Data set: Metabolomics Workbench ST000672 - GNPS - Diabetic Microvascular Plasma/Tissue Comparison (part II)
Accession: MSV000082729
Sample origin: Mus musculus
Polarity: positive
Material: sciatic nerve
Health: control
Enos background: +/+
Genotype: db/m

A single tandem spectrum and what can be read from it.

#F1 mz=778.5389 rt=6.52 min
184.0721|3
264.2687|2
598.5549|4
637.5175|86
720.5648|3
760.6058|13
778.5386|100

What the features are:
F1 (778.5389): phosphatidylethanolamine; PE 39:6; C44H76NO8P; [M+H]+.
Peak assignments: 598.5549: C40H72NO2+; 778.5386: C44H77NO8P+ (precursor)
